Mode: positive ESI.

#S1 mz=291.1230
121.0285 100 C7H5O2+
123.0440 19 C7H7O2+
135.0806 28 C9H11O+
189.0912 16 C12H13O2+
203.1063 13 C13H15O2+ (loss of C3H4O3)
205.0983 19
213.0911 20 C14H13O2+ (loss of C2H6O3)
217.0864 33 C13H13O3+ (loss of C3H6O2)
231.1014 31 C14H15O3+ (loss of C2H4O2)
245.1168 28 C15H17O3+ (loss of CH2O2)
245.1539 15
259.0955 18
273.1489 19
291.1217 71 C16H19O5+ (precursor)
Assignment: Ion C16H19O5+, likely [M+H]+ of C16H18O5; structure open. Estimated probability 0.84. Elutes at 415 s.

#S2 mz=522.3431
93.0699 8 C7H9+
95.0493 6 C6H7O+
95.0857 7 C7H11+
99.0440 5 C5H7O2+
105.0703 6 C8H9+
110.0965 50 C7H12N+
113.0602 6 C6H9O2+
119.0856 5 C9H11+
123.0806 6
131.0857 6 C10H11+
416.3184 9
434.3265 17 C26H44NO4+ (loss of C3H4O3)
504.3338 21 C29H46NO6+ (loss of H2O)
522.3436 100 C29H48NO7+ (precursor)
Assignment: The ion is C29H48NO7+. Estimated probability 0.99. Elutes at 420 s.

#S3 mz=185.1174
79.0545 24 C6H7+
81.0701 17 C6H9+
83.0494 5 C5H7O+
83.0857 40 C6H11+
84.9599 14
93.0700 12 C7H9+ (loss of C3H8O3)
97.1013 100 C7H13+ (loss of C3H4O3)
107.0856 36 C8H11+ (loss of C2H6O3)
111.0806 5 C7H11O+ (loss of C3H6O2)
125.0962 53 C8H13O+ (loss of C2H4O2)
135.0805 10 C9H11O+ (loss of CH6O2)
143.9968 3
153.0911 3
162.0072 3
Assignment: The ion is C10H17O3+. Estimated probability 1.00. Elutes at 426 s.

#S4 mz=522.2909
87.0442 46 C4H7O2+
89.0598 15 C4H9O2+
93.0701 13 C7H9+
95.0492 6 C6H7O+
103.0391 100 C4H7O3+
121.0649 86 C8H9O+
131.0703 15 C6H11O3+
133.0861 11 C6H13O3+
135.0807 7 C9H11O+
147.0652 8 C6H11O4+
147.0803 8 C10H11O+
165.0912 46 C10H13O2+
175.0969 12 C8H15O4+
209.1176 16 C12H17O3+
Assignment: Ion C24H44NO11+, likely [M+NH4]+ of C24H40O11; structure open. Estimated probability 0.99. Elutes at 429 s.
Ranked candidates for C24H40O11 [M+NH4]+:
O=C(O)COCCOCCOCCOCCOCCOCCOCCOCCOc1ccccc1: 0.27
something else: 0.73

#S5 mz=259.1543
79.0545 8 C6H7+
81.0700 9 C6H9+
93.0699 10 C7H9+
119.0856 8 C9H11+
121.1012 50 C9H13+
135.1168 18 C10H15+
139.1118 26 C9H15O+
145.1012 17 C11H13+
163.1118 36 C11H15O+ (loss of C2H8O4)
181.1223 12 C11H17O2+ (loss of C2H6O3)
185.1173 17 C10H17O3+ (loss of C3H6O2)
191.1067 12 C12H15O2+ (loss of CH8O3)
227.1279 34 C12H19O4+ (loss of CH4O)
245.1385 100 C12H21O5+ (loss of CH2)
Assignment: Ion C13H23O5+, likely [M+H]+ of C13H22O5; structure open. Estimated probability 0.96. Elutes at 431 s.

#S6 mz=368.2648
101.0598 100 C5H9O2+
159.1168 2
259.1680 3
269.1543 3
273.1487 4
287.1637 7
291.1595 2
305.1385 3
305.1754 6
315.1592 7
319.1553 3
333.1695 14
351.1432 5
351.1810 11
Assignment: Ion C17H38NO7+, likely [M+NH4]+ of C17H34O7; structure open. Estimated probability 0.91. Elutes at 432 s.

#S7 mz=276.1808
93.0700 3
111.1169 3
121.1012 18 C9H13+
135.1168 7 C10H15+
139.1117 10 C9H15O+
145.1013 6 C11H13+
163.1119 16 C11H15O+
181.1224 7 C11H17O2+ (loss of C2H9NO3)
185.1173 9 C10H17O3+ (loss of C3H9NO2)
191.1068 5 C12H15O2+ (loss of CH11NO3)
209.1176 3
227.1280 21 C12H19O4+ (loss of CH7NO)
245.1385 100 C12H21O5+ (loss of CH5N)
259.1543 10 C13H23O5+ (loss of NH3)
Assignment: The ion is C13H26NO5+. Estimated probability 1.00. Elutes at 432 s.

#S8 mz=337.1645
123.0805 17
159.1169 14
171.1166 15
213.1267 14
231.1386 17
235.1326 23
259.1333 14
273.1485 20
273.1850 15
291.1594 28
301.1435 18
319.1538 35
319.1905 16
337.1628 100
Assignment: Unassigned. Elutes at 435 s.

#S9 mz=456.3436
100.1121 24 C6H14N+
123.0803 15
131.0704 19 C6H11O3+
170.1543 63 C10H20NO+
182.1539 24 C11H20NO+
198.1491 96 C11H20NO2+
209.1649 17 C12H21N2O+
210.1491 100 C12H20NO2+
242.1753 17 C13H24NO3+
259.2006 28
337.2125 22
369.2381 20 C19H33N2O5+ (loss of C5H13N)
424.3179 27 C23H42N3O4+ (loss of CH4O)
456.3437 64 C24H46N3O5+ (precursor)
Assignment: Ion C24H46N3O5+, likely [M+H]+ of C24H45N3O5; structure open. Estimated probability 0.93. Elutes at 437 s.

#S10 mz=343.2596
88.1122 10 C5H14N+
96.0809 18 C6H10N+
114.0915 38 C6H12NO+
129.0911 17 C7H13O2+
146.1177 6 C7H16NO2+
170.1541 56 C10H20NO+
178.1226 4 C11H16NO+
180.1384 4 C11H18NO+
198.1490 100 C11H20NO2+
206.1177 15
224.1283 25
228.1598 8 C12H22NO3+
256.1546 27 C13H22NO4+ (loss of C5H13N)
343.2596 40 C18H35N2O4+ (precursor)
Assignment: Ion C18H35N2O4+, likely [M+H]+ of C18H34N2O4; structure open. Estimated probability 1.00. Elutes at 437 s.
Ranked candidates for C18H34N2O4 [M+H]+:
CCCCCNC(=O)CCCCC(=O)NCCCCCC(=O)OC (in silico): 0.18
something else: 0.82

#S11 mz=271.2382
83.0856 11 C6H11+
85.0651 13 C5H9O+
107.0856 31 C8H11+
123.0803 12
125.0959 13 C8H13O+
133.1011 12 C10H13+
153.0911 39
156.1384 57 C9H18NO+
165.0909 14
170.1541 51 C10H20NO+
179.1069 13
184.1335 100 C10H18NO2+ (loss of C5H13N)
198.1490 100 C11H20NO2+ (loss of C4H11N)
271.2394 35 C15H31N2O2+ (precursor)
Assignment: Ion C15H31N2O2+, likely [M+H]+ of C15H30N2O2; structure open. Estimated probability 0.95. Elutes at 438 s.

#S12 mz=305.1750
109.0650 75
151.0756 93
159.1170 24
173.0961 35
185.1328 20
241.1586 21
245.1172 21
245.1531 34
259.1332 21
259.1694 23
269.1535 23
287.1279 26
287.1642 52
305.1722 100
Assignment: No annotation. Elutes at 439 s.

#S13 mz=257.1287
83.0857 27 C6H11+
105.0336 17 C7H5O+
107.0857 17 C8H11+
123.0804 22
163.0753 22 C10H11O2+ (loss of C5H6N2)
164.0790 58
179.1067 33 C11H15O2+ (loss of C4H2N2)
193.1217 19
212.1068 22 C14H14NO+ (loss of CH3NO)
228.0889 41 C13H12N2O2+•
229.0983 48 C13H13N2O2+ (loss of C2H4)
229.1344 68 C14H17N2O+ (loss of CO)
242.1048 71 C14H14N2O2+•
257.1274 100 C15H17N2O2+ (precursor)
Assignment: The ion is C15H17N2O2+. Estimated probability 1.00. Elutes at 441 s.

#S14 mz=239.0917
95.0492 6 C6H7O+
105.0336 100 C7H5O+
117.0547 41 C5H9O3+
119.0854 3
121.1012 3
123.0805 5
133.1011 3
149.0599 83 C9H9O2+ (loss of C3H6O3)
161.0964 4
163.0755 8 C10H11O2+ (loss of C2H4O3)
179.1068 9
197.1174 3
207.1154 5
221.1178 3
Assignment: Ion C12H15O5+, likely [M+H]+ of C12H14O5; structure open. Class: Benzene and substituted derivatives. Estimated probability 0.98. Elutes at 458 s.

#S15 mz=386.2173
95.0856 4
103.0390 5 C4H7O3+
107.0856 4 C8H11+
164.1069 10 C10H14NO+
206.1542 50 C13H20NO+
224.1647 100 C13H22NO2+
294.1711 14 C16H24NO4+ (loss of C3H8O3)
305.1747 4
319.1542 5 C18H23O5+ (loss of CH9NO2)
323.1839 4
333.1700 7 C19H25O5+ (loss of 2 H2O + NH3)
337.1648 5 C18H25O6+ (loss of CH7NO)
345.1668 7
351.1808 8 C19H27O6+ (loss of H2O + NH3)
Assignment: Ion C19H32NO7+, likely [M+H]+ of C19H31NO7; structure open. Estimated probability 0.93. Elutes at 470 s.

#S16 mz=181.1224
81.0702 6 C6H9+
93.0701 12 C7H9+ (loss of C4H8O2)
95.0855 6 C7H11+ (loss of C4H6O2)
107.0856 16 C8H11+ (loss of C3H6O2)
121.0650 13 C8H9O+ (loss of C3H8O)
121.1013 32 C9H13+ (loss of C2H4O2)
123.0805 86
125.0597 6 C7H9O2+ (loss of C4H8)
135.1170 29 C10H15+ (loss of CH2O2)
139.0753 9 C8H11O2+ (loss of C3H6)
145.1014 8 C11H13+ (loss of 2 H2O)
163.0755 5
163.1119 34 C11H15O+ (loss of H2O)
181.1224 100 C11H17O2+ (precursor)
Assignment: The ion is C11H17O2+. Estimated probability 1.00. Elutes at 477 s.

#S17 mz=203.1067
83.0859 7 C6H11+
97.0647 3
97.1015 5
105.0701 5 C8H9+ (loss of C5H6O2)
119.0857 12 C9H11+ (loss of C4H4O2)
143.0859 7 C11H11+ (loss of C2H4O2)
147.0807 3
157.1010 8 C12H13+ (loss of CH2O2)
159.1164 6 C12H15+ (loss of CO2)
161.0963 100 C11H13O+ (loss of C2H2O)
175.1120 6 C12H15O+ (loss of CO)
185.0962 4 C13H13O+ (loss of H2O)
185.1325 3
203.1066 80 C13H15O2+ (precursor)
Assignment: The ion is C13H15O2+. Estimated probability 1.00. Elutes at 484 s.

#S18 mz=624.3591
87.0443 5 C4H7O2+
89.0597 8 C4H9O2+
93.0699 15 C7H9+
95.0491 5 C6H7O+
97.0649 4 C6H9O+
117.0547 100 C5H9O3+
121.0649 61 C8H9O+
133.0857 4 C6H13O3+
147.0807 6 C10H11O+
161.0811 12 C7H13O4+
165.0910 26 C10H13O2+
209.1171 7 C12H17O3+
307.2361 7
624.3654 5 C29H54NO13+ (precursor)
Assignment: Ion C29H54NO13+, likely [M+NH4]+ of C29H50O13; structure open. Class: Phenol ethers. Estimated probability 0.95. Elutes at 489 s.
Ranked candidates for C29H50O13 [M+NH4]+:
COC(=O)COCCOCCOCCOCCOCCOCCOCCOCCOCCOCCOc1ccccc1: 0.47
O=C(O)CCOCCOCCOCCOCCOCCOCCOCCOCCOCCOCCOc1ccccc1: 0.12
something else: 0.41

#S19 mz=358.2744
95.0856 2 C7H11+
97.0649 2 C6H9O+
107.0855 3 C8H11+
109.0648 2 C7H9O+
109.1013 5 C8H13+
121.0649 2 C8H9O+
135.0805 11 C9H11O+
136.0883 2 C9H12O+•
163.0755 20 C10H11O2+
164.0833 4 C10H12O2+•
213.1118 3
290.9880 5
323.1857 2
358.2744 100 C23H36NO2+ (precursor)
Assignment: Formula only (level 4): C23H35NO2, [M+H]+. Elutes at 491 s.

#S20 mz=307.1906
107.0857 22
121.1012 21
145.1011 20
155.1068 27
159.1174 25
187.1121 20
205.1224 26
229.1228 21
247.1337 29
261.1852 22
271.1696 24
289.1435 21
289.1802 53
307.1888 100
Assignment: No annotation. Elutes at 497 s.

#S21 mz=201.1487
81.0702 52 C6H9+
83.0858 27 C6H11+
93.0701 15 C7H9+
95.0857 26 C7H11+
97.0650 10 C6H9O+
107.0855 10 C8H11+ (loss of C3H10O3)
109.1012 22 C8H13+ (loss of C3H8O3)
123.0807 19
123.1170 100 C9H15+ (loss of C2H6O3)
133.1013 38 C10H13+ (loss of CH8O3)
145.1336 15
153.0007 10
165.0913 11
187.1330 37 C10H19O3+ (loss of CH2)
Assignment: Ion C11H21O3+, likely [M+H]+ of C11H20O3; structure open. Estimated probability 0.96. Elutes at 510 s.
Ranked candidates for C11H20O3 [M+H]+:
Methyl 9-oxodecanoate, COC(=O)CCCCCCCC(C)=O: 0.43
methyl (2S,4S,6R)-2,4,6-trimethyl-7-oxoheptanoate, COC(=O)C(C)CC(C)CC(C)C=O: 0.05
something else: 0.52

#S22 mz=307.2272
95.0856 45 C7H11+
107.0857 48 C8H11+
109.0650 100 C7H9O+
119.0856 54 C9H11+
121.1012 43 C9H13+
135.0804 42 C9H11O+
137.0964 45 C9H13O+
159.1173 55 C12H15+
173.1328 49 C13H17+
187.1122 50
205.1230 42 C13H17O2+
261.1856 43 C17H25O2+ (loss of C2H6O)
289.1796 75
289.2285 96
Assignment: The ion is C19H31O3+. Estimated probability 0.98. Elutes at 513 s.
Ranked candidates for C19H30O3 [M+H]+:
Oxandrolone, CC12COC(=O)CC1CCC1C2CCC2(C)C1CCC2(C)O: 0.20
something else: 0.80

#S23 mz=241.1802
81.0702 25 C6H9+
95.0856 31 C7H11+
97.0650 26 C6H9O+
107.0856 25 C8H11+
111.0442 31 C6H7O2+
121.1013 42 C9H13+
131.0857 27 C10H11+
145.1014 30 C11H13+ (loss of C3H12O3)
147.1170 70 C11H15+ (loss of C3H10O3)
163.1120 32 C11H15O+ (loss of C3H10O2)
181.1225 31 C11H17O2+ (loss of C3H8O)
187.1484 76 C14H19+ (loss of 3 H2O)
223.1696 100 C14H23O2+ (loss of H2O)
227.1284 24
Assignment: Ion C14H25O3+, likely [M+H]+ of C14H24O3; structure open. Estimated probability 0.79. Elutes at 548 s.

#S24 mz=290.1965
109.1013 8 C8H13+
111.0442 20 C6H7O2+
111.0805 4 C7H11O+
121.1013 4 C9H13+
135.1169 6 C10H15+
145.1014 5 C11H13+
153.1275 16 C10H17O+
163.1119 28 C11H15O+
173.0963 6 C12H13O+
181.1225 39 C11H17O2+
191.1068 49 C12H15O2+ (loss of C2H13NO3)
209.1174 24 C12H17O3+ (loss of C2H11NO2)
227.1281 100 C12H19O4+ (loss of C2H9NO)
241.1437 43
Assignment: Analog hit: 4-Oxododecanedioic acid | O=C(O)CCCCCCCC(=O)CCC(=O)O | [M+NH4]+ | delta +28.0313 | +C2H4. Ion C14H28NO5+, neutral C14H24O5. The formula is firmer than the structure. Elutes at 549 s.

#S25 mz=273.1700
83.0493 11 C5H7O+
109.1014 16 C8H13+
111.0442 52 C6H7O2+
111.0806 15 C7H11O+
121.1012 11 C9H13+
135.1170 16 C10H15+
145.1014 16 C11H13+
153.1276 38 C10H17O+
163.1120 63 C11H15O+
173.0963 16 C12H13O+
181.1225 71 C11H17O2+ (loss of C3H8O3)
191.1069 74 C12H15O2+ (loss of C2H10O3)
209.1173 29 C12H17O3+ (loss of C2H8O2)
227.1279 100 C12H19O4+ (loss of C2H6O)
Assignment: Ion C14H25O5+, likely [M+H]+ of C14H24O5; structure open. Estimated probability 1.00. Elutes at 550 s.

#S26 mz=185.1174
79.0545 21 C6H7+
81.0701 16 C6H9+
83.0858 39 C6H11+
84.9599 28
93.0700 13 C7H9+ (loss of C3H8O3)
97.1013 100 C7H13+ (loss of C3H4O3)
107.0857 36 C8H11+ (loss of C2H6O3)
111.0808 6 C7H11O+ (loss of C3H6O2)
117.9798 6
121.1014 5 C9H13+ (loss of CH2O2 + H2O)
123.1173 6 C9H15+ (loss of CH2O3)
125.0963 57 C8H13O+ (loss of C2H4O2)
135.0806 8 C9H11O+ (loss of CH6O2)
162.0077 7
Assignment: The ion is C10H17O3+. Estimated probability 1.00. Elutes at 557 s.

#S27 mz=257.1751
81.0338 38 C5H5O+
81.0701 11 C6H9+
83.0858 22 C6H11+
91.0544 13 C7H7+
95.0493 17 C6H7O+
105.0701 10 C8H9+
111.0806 11 C7H11O+
119.0857 15 C9H11+
147.1170 30 C11H15+
157.1014 15 C12H13+
165.1276 11 C11H17O+ (loss of C3H8O3)
175.1119 21 C12H15O+ (loss of C2H10O3)
193.1225 100 C12H17O2+ (loss of C2H8O2)
225.1489 27 C13H21O3+ (loss of CH4O)
Assignment: Ion C14H25O4+, likely [M+H]+ of C14H24O4; structure open. Estimated probability 0.92. Elutes at 561 s.

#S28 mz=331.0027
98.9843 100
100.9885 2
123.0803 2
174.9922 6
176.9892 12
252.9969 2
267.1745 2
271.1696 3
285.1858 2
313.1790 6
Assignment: No annotation. Elutes at 561 s.

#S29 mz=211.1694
81.0701 49 C6H9+
83.0857 37 C6H11+
93.0702 28 C7H9+
95.0856 100 C7H11+
107.0856 35 C8H11+
109.1013 69 C8H13+
111.0807 32 C7H11O+
119.0856 44
123.0807 26
133.1013 40 C10H13+ (loss of C3H10O2)
151.1119 43 C10H15O+ (loss of C3H8O)
175.1484 87 C13H19+ (loss of 2 H2O)
193.1589 37 C13H21O+ (loss of H2O)
211.1691 27 C13H23O2+ (precursor)
Assignment: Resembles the [M+H]+ spectrum of 5-Dodecanolide (CCCCCCCC1CCCC(=O)O1, m/z 199.1693); the precursor differs by +C. Formula C13H22O2, [M+H]+. The formula is firmer than the structure. Elutes at 562 s.

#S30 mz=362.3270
85.0650 3 C5H9O+
88.0759 4 C4H10NO+
93.0701 3 C7H9+
95.0856 3 C7H11+
97.0649 12 C6H9O+
99.0442 11 C5H7O2+
101.0599 7 C5H9O2+
102.0915 8 C5H12NO+
111.0806 4 C7H11O+
113.0599 8 C6H9O2+
115.0755 3 C6H11O2+
120.1021 17 C5H14NO2+
123.0807 6
362.3272 100 C20H44NO4+ (precursor)
Assignment: Ion C20H44NO4+, likely [M]+ of C20H44NO4; structure open. Estimated probability 0.95. Elutes at 569 s.

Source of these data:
Source given for the study: environmental samples
Instrument: Q Exactive
Setting: dark incubation experiment
Material: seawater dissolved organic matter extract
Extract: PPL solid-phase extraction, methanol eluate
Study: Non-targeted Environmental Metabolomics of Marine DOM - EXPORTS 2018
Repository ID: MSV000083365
